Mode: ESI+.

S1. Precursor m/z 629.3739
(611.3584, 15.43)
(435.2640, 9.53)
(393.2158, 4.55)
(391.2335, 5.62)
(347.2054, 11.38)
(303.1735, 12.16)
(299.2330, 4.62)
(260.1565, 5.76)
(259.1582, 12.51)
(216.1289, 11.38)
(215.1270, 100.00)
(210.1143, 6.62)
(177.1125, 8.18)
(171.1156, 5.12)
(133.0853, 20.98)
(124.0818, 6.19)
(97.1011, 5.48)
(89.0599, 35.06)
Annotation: Likely formula C29H56O14 ([M+H]+, ion C29H57O14+). (p = 0.93). tR 2.7 min.
Peaks: 89.0599 C4H9O2+; 97.1011 C7H13+; 133.0853 C6H13O3+; 171.1156 C13H15+; 177.1125 C8H17O4+; 215.1270 C11H19O4+; 303.1735 C22H23O+; 347.2054 C17H31O7+; 391.2335 C19H35O8+
Chance of each structure for C29H56O14 [M+H]+: O=C(O)CCCCCCCC(=O)OCCOCCOCCOCCOCCOCCOCCOCCOCCOCCO (in silico) 0.20; none of these 0.80

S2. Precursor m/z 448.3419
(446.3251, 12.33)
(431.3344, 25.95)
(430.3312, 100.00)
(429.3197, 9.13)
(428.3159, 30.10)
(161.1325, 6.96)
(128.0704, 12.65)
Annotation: Composition C27H46NO4+; not identified further. Class: Steroids and steroid derivatives. (p = 1.00). tR 2.9 min.
Peaks: 128.0704 C6H10NO2+; 161.1325 C12H17+; 430.3312 C27H44NO3+ (H2O lost)

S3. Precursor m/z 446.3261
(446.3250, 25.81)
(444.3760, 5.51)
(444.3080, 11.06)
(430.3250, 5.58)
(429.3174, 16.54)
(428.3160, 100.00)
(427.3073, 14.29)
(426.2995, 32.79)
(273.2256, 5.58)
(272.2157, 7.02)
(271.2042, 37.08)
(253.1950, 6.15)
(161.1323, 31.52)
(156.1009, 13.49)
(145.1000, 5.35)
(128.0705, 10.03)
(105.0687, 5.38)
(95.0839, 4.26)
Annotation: Composition C27H44NO4+; not identified further. (p = 1.00). tR 3.0 min.
Peaks: 105.0687 C8H9+; 128.0705 C6H10NO2+; 145.1000 C11H13+; 156.1009 C8H14NO2+; 161.1323 C12H17+; 253.1950 C19H25+; 271.2042 C19H27O+; 427.3073 C27H41NO3+•; 428.3160 C27H42NO3+ (H2O lost); 446.3250 precursor

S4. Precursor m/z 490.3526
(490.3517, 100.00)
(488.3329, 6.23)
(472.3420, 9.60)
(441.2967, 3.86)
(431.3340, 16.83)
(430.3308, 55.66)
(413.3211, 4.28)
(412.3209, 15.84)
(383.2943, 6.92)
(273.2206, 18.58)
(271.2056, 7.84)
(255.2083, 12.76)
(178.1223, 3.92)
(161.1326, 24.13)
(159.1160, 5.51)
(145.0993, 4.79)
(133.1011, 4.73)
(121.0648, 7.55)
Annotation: Composition C29H48NO5+; not identified further. Class: Steroids and steroid derivatives. (p = 1.00). tR 3.1 min.
Peaks: 121.0648 C8H9O+; 133.1011 C10H13+; 159.1160 C12H15+; 161.1326 C12H17+; 178.1223 C11H16NO+; 271.2056 C19H27O+; 273.2206 C19H29O+; 383.2943 C26H39O2+; 412.3209 C27H42NO2+ (C2H6O3 lost); 430.3308 C27H44NO3+ (C2H4O2 lost); 441.2967 C28H41O4+ (CH7NO lost); 472.3420 C29H46NO4+ (H2O lost); 490.3517 precursor

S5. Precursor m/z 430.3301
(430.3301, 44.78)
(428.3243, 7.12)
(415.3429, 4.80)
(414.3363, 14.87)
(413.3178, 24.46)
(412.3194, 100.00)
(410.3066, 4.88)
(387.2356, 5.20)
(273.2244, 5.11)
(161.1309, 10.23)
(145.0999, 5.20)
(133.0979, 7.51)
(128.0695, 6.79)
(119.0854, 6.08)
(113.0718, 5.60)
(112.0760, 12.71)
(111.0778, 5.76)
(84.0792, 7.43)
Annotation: Composition C27H44NO3+; not identified further. (p = 0.96). tR 3.1 min.
Peaks: 112.0760 C6H10NO+; 119.0854 C9H11+; 128.0695 C6H10NO2+; 145.0999 C11H13+; 412.3194 C27H42NO2+ (H2O lost)

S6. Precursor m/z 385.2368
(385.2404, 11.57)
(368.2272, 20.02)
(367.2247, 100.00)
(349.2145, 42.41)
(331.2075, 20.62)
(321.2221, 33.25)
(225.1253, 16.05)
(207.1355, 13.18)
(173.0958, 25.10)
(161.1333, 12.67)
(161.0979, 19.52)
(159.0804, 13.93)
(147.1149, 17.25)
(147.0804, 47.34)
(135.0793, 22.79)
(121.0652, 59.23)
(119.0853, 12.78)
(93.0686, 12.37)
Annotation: Likely formula C24H32O4 ([M+H]+, ion C24H33O4+). (p = 0.92). tR 3.2 min.
Peaks: 119.0853 C9H11+; 121.0652 C8H9O+; 135.0793 C9H11O+; 147.0804 C10H11O+; 159.0804 C11H11O+; 173.0958 C12H13O+; 321.2221 C23H29O+ (CH2O2 + H2O lost); 349.2145 C24H29O2+ (2 H2O lost); 367.2247 C24H31O3+ (H2O lost); 385.2404 precursor
Chance of each structure for C24H32O4 [M+H]+: CC(CCC(=O)O)C1CCC2C3CCC4=CC(=O)C=CC4(C)C3CC(=O)C12C 0.29; CC12C=CC(=O)C=C1CCC1C2CCC2(C)C1C1CCC1C2(O)CCC(=O)O 0.07; none of these 0.64

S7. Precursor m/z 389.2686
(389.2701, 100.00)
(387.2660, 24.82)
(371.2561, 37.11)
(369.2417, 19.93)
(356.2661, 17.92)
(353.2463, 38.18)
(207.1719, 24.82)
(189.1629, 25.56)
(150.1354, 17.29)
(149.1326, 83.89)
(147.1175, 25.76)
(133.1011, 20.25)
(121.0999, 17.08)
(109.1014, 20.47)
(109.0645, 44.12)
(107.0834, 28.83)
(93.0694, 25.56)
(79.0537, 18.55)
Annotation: Composition C24H37O4+; not identified further. Class: Steroids and steroid derivatives. (p = 0.98). tR 3.4 min.
Peaks: 79.0537 C6H7+; 93.0694 C7H9+; 109.0645 C7H9O+; 109.1014 C8H13+; 133.1011 C10H13+; 147.1175 C11H15+; 149.1326 C11H17+; 189.1629 C14H21+; 353.2463 C24H33O2+ (2 H2O lost); 371.2561 C24H35O3+ (H2O lost)
Chance of each structure for C24H36O4 [M+H]+: CC1(O)CCC2(C)C(CCC3C2CCC2(C)C(C4=CC(=O)OC4)CCC32O)C1 0.14; 6beta-Hydroxy-3-oxochol-4-en-24-oic Acid, CC(CCC(=O)O)C1CCC2C3CC(O)C4=CC(=O)CCC4(C)C3CCC12C 0.09; 3,11-Dioxo-5beta-cholan-24-oic Acid, CC(CCC(=O)O)C1CCC2C3CCC4CC(=O)CCC4(C)C3C(=O)CC12C 0.04; none of these 0.73

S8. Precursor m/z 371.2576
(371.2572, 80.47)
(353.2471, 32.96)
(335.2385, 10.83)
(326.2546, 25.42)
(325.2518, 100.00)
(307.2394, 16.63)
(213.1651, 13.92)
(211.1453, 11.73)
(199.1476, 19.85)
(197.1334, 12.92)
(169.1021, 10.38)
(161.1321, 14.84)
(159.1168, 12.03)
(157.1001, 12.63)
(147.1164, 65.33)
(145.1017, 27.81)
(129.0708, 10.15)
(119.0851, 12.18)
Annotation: Composition C24H35O3+; not identified further. (p = 1.00). tR 3.5 min.
Peaks: 119.0851 C9H11+; 145.1017 C11H13+; 147.1164 C11H15+; 157.1001 C12H13+; 159.1168 C12H15+; 161.1321 C12H17+; 199.1476 C15H19+; 325.2518 C23H33O+ (CH2O2 lost); 353.2471 C24H33O2+ (H2O lost); 371.2572 precursor
Chance of each structure for C24H34O3 [M+H]+: CC(CCC(=O)O)C1CCC2C3C=CC4C=CCCC4(C)C3CC(=O)C12C (in silico) 0.10; 3-Oxo-5beta-chola-8(14),11-dien-24-oic Acid, CC(CCC(=O)O)C1CCC2=C3CCC4CC(=O)CCC4(C)C3C=CC21C 0.04; none of these 0.86

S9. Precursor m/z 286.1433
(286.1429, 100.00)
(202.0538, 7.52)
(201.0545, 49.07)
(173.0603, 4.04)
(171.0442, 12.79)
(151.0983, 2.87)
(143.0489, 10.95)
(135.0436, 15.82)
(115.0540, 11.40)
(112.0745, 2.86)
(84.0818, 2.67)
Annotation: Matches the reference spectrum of Piperine. Formula C17H19NO3, ion [M+H]+, structure O=C(C=CC=Cc1ccc2c(c1)OCO2)N1CCCCC1. (Alkaloids and derivatives). tR 3.6 min.
Peaks: 112.0745 C6H10NO+ (piece *C(=O)N1CCCCC1); 115.0540 C9H7+; 135.0436 C8H7O2+; 143.0489 C10H7O+; 171.0442 C11H7O2+; 201.0545 C12H9O3+ (piece *C(=O)C=CC=Cc1ccc2c(c1)OCO2); 286.1429 precursor

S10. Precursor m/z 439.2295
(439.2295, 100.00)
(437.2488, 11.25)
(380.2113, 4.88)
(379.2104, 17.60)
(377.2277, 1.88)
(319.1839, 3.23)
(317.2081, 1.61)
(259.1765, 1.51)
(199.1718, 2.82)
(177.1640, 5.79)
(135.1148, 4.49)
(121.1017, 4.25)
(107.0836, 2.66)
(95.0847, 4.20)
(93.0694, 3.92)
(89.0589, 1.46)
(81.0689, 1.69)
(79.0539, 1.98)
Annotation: Likely formula C21H36O8 ([M+Na]+, ion C21H36NaO8+). Class: Carboxylic acids and derivatives. (p = 0.96). tR 3.8 min.
Peaks: 79.0539 C6H7+; 81.0689 C6H9+; 89.0589 C4H9O2+; 93.0694 C7H9+; 95.0847 C7H11+; 121.1017 C9H13+; 177.1640 C13H21+; 317.2081 C18H30NaO3+; 377.2277 C20H34NaO5+ (CH2O3 lost); 379.2104 C21H31O6+ (H5NaO2 lost); 439.2295 precursor

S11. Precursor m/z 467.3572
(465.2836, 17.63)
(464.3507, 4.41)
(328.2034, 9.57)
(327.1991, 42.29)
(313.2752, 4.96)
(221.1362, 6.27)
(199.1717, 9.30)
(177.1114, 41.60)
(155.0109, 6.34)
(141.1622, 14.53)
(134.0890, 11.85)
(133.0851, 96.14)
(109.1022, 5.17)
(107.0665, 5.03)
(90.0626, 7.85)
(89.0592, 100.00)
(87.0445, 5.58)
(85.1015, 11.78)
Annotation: Likely formula C24H50O8 ([M+H]+, ion C24H51O8+). Class: Organooxygen compounds. (p = 0.94). tR 3.8 min.
Peaks: 85.1015 C6H13+; 87.0445 C4H7O2+; 89.0592 C4H9O2+; 133.0851 C6H13O3+; 177.1114 C8H17O4+; 327.1991 C14H31O8+
Chance of each structure for C24H50O8 [M+H]+: CCCCCCCCCCOCCOCCOCCOCCOCCOCCOCCO 0.47; none of these 0.53

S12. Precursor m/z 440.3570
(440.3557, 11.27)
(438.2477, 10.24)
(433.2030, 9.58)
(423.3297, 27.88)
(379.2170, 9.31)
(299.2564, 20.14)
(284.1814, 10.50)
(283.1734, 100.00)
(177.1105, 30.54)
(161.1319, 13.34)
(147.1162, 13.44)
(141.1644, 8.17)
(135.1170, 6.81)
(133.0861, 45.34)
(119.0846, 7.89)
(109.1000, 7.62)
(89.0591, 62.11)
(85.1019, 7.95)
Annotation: Likely formula C22H46O7 ([M+NH4]+, ion C22H50NO7+). Class: Organooxygen compounds. (p = 0.96). tR 3.9 min.
Peaks: 85.1019 C6H13+; 89.0591 C4H9O2+; 109.1000 C8H13+; 119.0846 C9H11+; 133.0861 C6H13O3+; 135.1170 C10H15+; 141.1644 C10H21+; 147.1162 C11H15+; 161.1319 C12H17+; 283.1734 C12H27O7+; 423.3297 C22H47O7+ (NH3 lost); 440.3557 precursor
Chance of each structure for C22H46O7 [M+NH4]+: CCCCCCCCCCOCCOCCOCCOCCOCCOCCO 0.20; CCCCCCCC(C)COCCOCCOCCOCCOCCOCCO 0.04; none of these 0.76

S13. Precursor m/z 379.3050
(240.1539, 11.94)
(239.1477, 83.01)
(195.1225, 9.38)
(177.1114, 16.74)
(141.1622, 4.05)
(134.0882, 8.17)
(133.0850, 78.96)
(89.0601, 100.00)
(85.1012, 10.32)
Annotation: Likely formula C20H42O6 ([M+H]+, ion C20H43O6+). (p = 0.97). tR 3.9 min.
Peaks: 85.1012 C6H13+; 89.0601 C4H9O2+; 133.0850 C6H13O3+; 177.1114 C8H17O4+; 195.1225 C8H19O5+; 239.1477 C10H23O6+
Chance of each structure for C20H42O6 [M+H]+: 2-[2-[2-[2-(2-decoxyethoxy)ethoxy]ethoxy]ethoxy]ethanol, CCCCCCCCCCOCCOCCOCCOCCOCCO 0.43; CCCCCCCCC(C)OCCOCCOCCOCCOCCO 0.17; CCCCCCC(C)CCOCCOCCOCCOCCOCCO 0.04; none of these 0.36

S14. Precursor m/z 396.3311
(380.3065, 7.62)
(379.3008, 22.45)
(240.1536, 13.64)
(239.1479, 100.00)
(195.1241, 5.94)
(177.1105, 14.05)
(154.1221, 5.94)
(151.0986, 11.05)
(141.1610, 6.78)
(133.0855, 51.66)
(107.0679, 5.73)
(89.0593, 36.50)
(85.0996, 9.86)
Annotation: Composition C20H46NO6+; not identified further. Another ion of the same compound would help confirm this. (p = 0.93). tR 3.9 min.
Peaks: 89.0593 C4H9O2+; 133.0855 C6H13O3+; 151.0986 C9H13NO+•; 154.1221 C9H16NO+; 239.1479 C10H23O6+

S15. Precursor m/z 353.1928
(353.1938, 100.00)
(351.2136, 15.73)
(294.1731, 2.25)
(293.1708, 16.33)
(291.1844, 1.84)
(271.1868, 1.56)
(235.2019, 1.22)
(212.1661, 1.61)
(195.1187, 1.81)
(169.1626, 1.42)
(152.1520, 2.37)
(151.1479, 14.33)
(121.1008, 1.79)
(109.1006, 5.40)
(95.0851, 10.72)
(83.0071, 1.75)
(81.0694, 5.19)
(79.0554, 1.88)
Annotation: Likely formula C17H30O6 ([M+Na]+, ion C17H30NaO6+). (p = 0.94). tR 3.9 min.
Peaks: 81.0694 C6H9+; 95.0851 C7H11+; 109.1006 C8H13+; 121.1008 C9H13+; 151.1479 C11H19+; 235.2019 C14H28NaO+; 271.1868 C13H28NaO4+ (C4H2O2 lost); 293.1708 C15H26NaO4+ (C2H4O2 lost); 353.1938 precursor
Chance of each structure for C17H30O6 [M+Na]+: CCCCCCCCC(OC(C)=O)C(COC(C)=O)OC(C)=O (in silico) 0.05; 2,2-bis(acetyloxymethyl)nonyl acetate, CCCCCCCC(COC(C)=O)(COC(C)=O)COC(C)=O 0.05; none of these 0.90

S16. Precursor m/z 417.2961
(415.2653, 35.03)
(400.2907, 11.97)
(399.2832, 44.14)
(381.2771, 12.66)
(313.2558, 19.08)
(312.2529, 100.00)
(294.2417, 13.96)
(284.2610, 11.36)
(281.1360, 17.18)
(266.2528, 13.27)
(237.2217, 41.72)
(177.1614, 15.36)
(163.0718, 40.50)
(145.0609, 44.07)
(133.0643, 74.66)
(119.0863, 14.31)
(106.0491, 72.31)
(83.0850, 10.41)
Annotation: Likely formula C21H40N2O6 ([M+H]+, ion C21H41N2O6+). (p = 0.94). tR 4.0 min.
Peaks: 83.0850 C6H11+; 106.0491 C3H8NO3+; 133.0643 C9H9O+; 145.0609 C5H9N2O3+; 163.0718 C5H11N2O4+; 237.2217 C16H29O+; 294.2417 C18H32NO2+; 312.2529 C18H34NO3+; 399.2832 C21H39N2O5+ (H2O lost)
Chance of each structure for C21H40N2O6 [M+H]+: CCCCCCCCCCCCCC(O)CC(=O)NCC(=O)NC(CO)C(=O)O (in silico) 0.13; CC(C)CCCCCCCCCCC(O)CC(=O)NCC(=O)NC(CO)C(=O)O (in silico) 0.05; none of these 0.82

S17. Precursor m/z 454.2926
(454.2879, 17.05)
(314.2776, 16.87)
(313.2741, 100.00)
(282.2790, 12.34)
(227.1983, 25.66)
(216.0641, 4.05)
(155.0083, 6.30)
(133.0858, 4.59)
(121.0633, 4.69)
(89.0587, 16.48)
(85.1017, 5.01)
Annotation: Lipid: LPE 16:0 (C21H44NO7P, [M+H]+). Branching and the place of the chain on the backbone are not determined. tR 4.1 min.
Peaks: 85.1017 C6H13+; 89.0587 C4H9O2+; 133.0858 C6H13O3+; 282.2790 C18H36NO+; 313.2741 C19H37O3+; 454.2879 precursor

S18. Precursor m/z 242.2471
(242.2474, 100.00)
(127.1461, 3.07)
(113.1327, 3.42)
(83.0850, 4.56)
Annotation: Composition C15H32NO+; not identified further. (p = 0.95). tR 5.5 min.
Peaks: 83.0850 C6H11+; 113.1327 C8H17+; 242.2474 precursor

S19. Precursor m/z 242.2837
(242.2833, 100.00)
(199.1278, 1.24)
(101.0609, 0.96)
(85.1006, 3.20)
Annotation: Composition C16H36N+; not identified further. Class: Organonitrogen compounds. (p = 1.00). tR 5.5 min.
Peaks: 85.1006 C6H13+; 242.2833 precursor

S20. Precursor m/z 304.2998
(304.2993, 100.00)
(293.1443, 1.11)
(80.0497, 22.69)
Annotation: Cetylpyridinium, CCCCCCCCCCCCCCCC[n+]1ccccc1 or a close isomer (C21H38N, [M]+). Class: Pyridines and derivatives. (p = 0.95). tR 6.0 min.
Peaks: 80.0497 C5H6N+; 304.2993 precursor
Chance of each structure for C21H38N [M]+: Cetylpyridinium, CCCCCCCCCCCCCCCC[n+]1ccccc1 0.95; none of these 0.05

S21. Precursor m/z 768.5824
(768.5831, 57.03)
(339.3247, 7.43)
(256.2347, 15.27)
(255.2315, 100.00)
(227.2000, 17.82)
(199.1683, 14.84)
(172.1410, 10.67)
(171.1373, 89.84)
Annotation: Likely formula C40H78O12 ([M+NH4]+, ion C40H82NO12+). (p = 0.97). tR 6.7 min.
Peaks: 171.1373 C10H19O2+; 199.1683 C12H23O2+; 227.2000 C14H27O2+; 255.2315 C16H31O2+; 339.3247 C22H43O2+; 768.5831 precursor
Chance of each structure for C40H78O12 [M+NH4]+: CCCCCCCCCCCCCC(=O)OCCOCCOCCOCCOCCOCCOCCOCCOCCOC(=O)CCCCCCC (in silico) 0.22; none of these 0.78

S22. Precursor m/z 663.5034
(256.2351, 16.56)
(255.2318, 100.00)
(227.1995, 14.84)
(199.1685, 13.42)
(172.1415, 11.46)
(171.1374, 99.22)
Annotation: Composition C36H71O10+; not identified further. Another ion of the same compound would help confirm this. (p = 0.94). tR 7.0 min.
Peaks: 171.1374 C10H19O2+; 199.1685 C12H23O2+; 227.1995 C14H27O2+; 255.2318 C16H31O2+

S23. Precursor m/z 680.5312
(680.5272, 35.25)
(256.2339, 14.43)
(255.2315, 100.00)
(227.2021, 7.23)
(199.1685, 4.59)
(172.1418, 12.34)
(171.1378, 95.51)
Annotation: Likely formula C36H70O10 ([M+NH4]+, ion C36H74NO10+). (p = 0.97). tR 7.0 min.
Peaks: 171.1378 C10H19O2+; 199.1685 C12H23O2+; 255.2315 C16H31O2+; 680.5272 precursor
Chance of each structure for C36H70O10 [M+NH4]+: CCCCCCCCCCCCCC(=O)OCCOCCOCCOCCOCCOCCOCCOC(=O)CCCCCCC (in silico) 0.20; none of these 0.80

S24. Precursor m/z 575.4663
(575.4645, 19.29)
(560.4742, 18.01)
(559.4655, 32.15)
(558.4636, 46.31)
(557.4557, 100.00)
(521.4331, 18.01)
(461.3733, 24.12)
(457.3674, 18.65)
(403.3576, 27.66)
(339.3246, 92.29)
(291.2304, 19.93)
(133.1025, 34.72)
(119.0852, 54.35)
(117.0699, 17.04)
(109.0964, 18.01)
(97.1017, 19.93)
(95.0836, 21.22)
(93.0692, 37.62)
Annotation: Composition C36H63O5+; not identified further. (p = 0.92). tR 7.0 min.
Peaks: 93.0692 C7H9+; 97.1017 C7H13+; 117.0699 C9H9+; 119.0852 C9H11+; 291.2304 C19H31O2+; 339.3246 C22H43O2+; 403.3576 C27H47O2+; 457.3674 C30H49O3+; 521.4331 C36H57O2+ (3 H2O lost); 557.4557 C36H61O4+ (H2O lost); 558.4636 C36H62O4+•; 575.4645 precursor

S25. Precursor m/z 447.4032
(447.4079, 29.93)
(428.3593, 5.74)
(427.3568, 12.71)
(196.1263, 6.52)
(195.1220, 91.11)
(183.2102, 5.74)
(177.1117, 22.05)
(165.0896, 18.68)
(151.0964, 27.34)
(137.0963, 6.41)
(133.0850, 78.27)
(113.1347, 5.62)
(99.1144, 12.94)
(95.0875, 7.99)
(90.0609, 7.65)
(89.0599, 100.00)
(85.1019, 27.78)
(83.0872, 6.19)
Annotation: Likely formula C26H54O5 ([M+H]+, ion C26H55O5+). (p = 0.92). tR 7.1 min.
Peaks: 85.1019 C6H13+; 137.0963 C9H13O+; 151.0964 C6H15O4+; 183.2102 C13H27+; 195.1220 C8H19O5+
Chance of each structure for C26H54O5 [M+H]+: 2-[2-[2-(2-octadecoxyethoxy)ethoxy]ethoxy]ethanol, CCCCCCCCCCCCCCCCCCOCCOCCOCCOCCO 0.49; none of these 0.51

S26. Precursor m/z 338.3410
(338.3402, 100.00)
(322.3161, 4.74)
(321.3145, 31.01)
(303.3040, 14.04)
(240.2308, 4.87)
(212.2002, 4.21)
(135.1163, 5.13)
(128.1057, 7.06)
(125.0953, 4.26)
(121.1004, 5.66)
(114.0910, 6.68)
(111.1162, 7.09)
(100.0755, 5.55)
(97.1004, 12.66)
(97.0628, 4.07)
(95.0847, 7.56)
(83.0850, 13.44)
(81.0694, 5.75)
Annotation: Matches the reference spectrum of FA 22:1 amide: C22H43NO, ion [M+H]+. The chain is known only by its carbons and double bonds. tR 7.3 min.
Peaks: 81.0694 C6H9+; 83.0850 C6H11+; 95.0847 C7H11+; 97.1004 C7H13+; 100.0755 C5H10NO+; 111.1162 C8H15+; 114.0910 C6H12NO+; 121.1004 C9H13+; 125.0953 C8H13O+; 128.1057 C7H14NO+; 135.1163 C10H15+; 212.2002 C13H26NO+; 240.2308 C15H30NO+ (C7H14 lost); 303.3040 C22H39+ (H2O + NH3 lost); 321.3145 C22H41O+ (NH3 lost); 338.3402 precursor

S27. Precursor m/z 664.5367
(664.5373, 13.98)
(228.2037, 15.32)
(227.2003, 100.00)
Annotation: Likely formula C36H70O9 ([M+NH4]+, ion C36H74NO9+). (p = 0.93). tR 7.6 min.
Peaks: 227.2003 C14H27O2+; 664.5373 precursor
Chance of each structure for C36H70O9 [M+NH4]+: CCCCCCCCCCCC(=O)OCCOCCOCCOCCOCCOCCOC(=O)CCCCCCCCCCC 0.30; none of these 0.70

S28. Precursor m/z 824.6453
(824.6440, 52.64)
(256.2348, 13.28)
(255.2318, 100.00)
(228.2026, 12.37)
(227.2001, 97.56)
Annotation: Likely formula C44H86O12 ([M+NH4]+, ion C44H90NO12+). Class: Glycerolipids. (p = 0.96). tR 7.6 min.
Peaks: 227.2001 C14H27O2+; 255.2318 C16H31O2+; 824.6440 precursor
Chance of each structure for C44H86O12 [M+NH4]+: CCCCCCCCCCCCCC(=O)OCCOCCOCCOCCOCCOCCOCCOCCOCCOC(=O)CCCCCCCCCCC (in silico) 0.21; none of these 0.79

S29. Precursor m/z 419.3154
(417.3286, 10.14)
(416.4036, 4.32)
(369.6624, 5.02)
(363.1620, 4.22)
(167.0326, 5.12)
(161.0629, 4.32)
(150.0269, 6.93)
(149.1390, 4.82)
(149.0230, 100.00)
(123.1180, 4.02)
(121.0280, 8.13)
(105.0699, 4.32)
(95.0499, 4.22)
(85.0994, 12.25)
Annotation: Likely formula C26H42O4 ([M+H]+, ion C26H43O4+). Class: Benzene and substituted derivatives. (p = 0.94). tR 7.9 min.
Peaks: 105.0699 C8H9+; 121.0280 C7H5O2+; 149.0230 C8H5O3+; 167.0326 C8H7O4+
Chance of each structure for C26H42O4 [M+H]+: Diisononyl phthalate, CC(C)CCCCCCOC(=O)c1ccccc1C(=O)OCCCCCCC(C)C 0.26; Octyl decyl phthalate, CCCCCCCCCCOC(=O)c1ccccc1C(=O)OCCCCCCCC 0.06; Dinonyl phthalate, CCCCCCCCCOC(=O)c1ccccc1C(=O)OCCCCCCCCC 0.05; bis(4,5-dimethylheptyl) benzene-1,2-dicarboxylate, CCC(C)C(C)CCCOC(=O)c1ccccc1C(=O)OCCCC(C)C(C)CC 0.04; none of these 0.59

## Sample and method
Organism: Homo sapiens
Instrument: maXis
Preparation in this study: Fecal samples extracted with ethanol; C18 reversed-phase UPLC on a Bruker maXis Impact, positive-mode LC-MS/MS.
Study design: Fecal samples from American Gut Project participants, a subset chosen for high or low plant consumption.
This injection: extract: ethanol; method: C18 RP-UPLC, Bruker maXis Impact, positive mode; material: feces
Project: AGP high/low plant consumption subset
Accession: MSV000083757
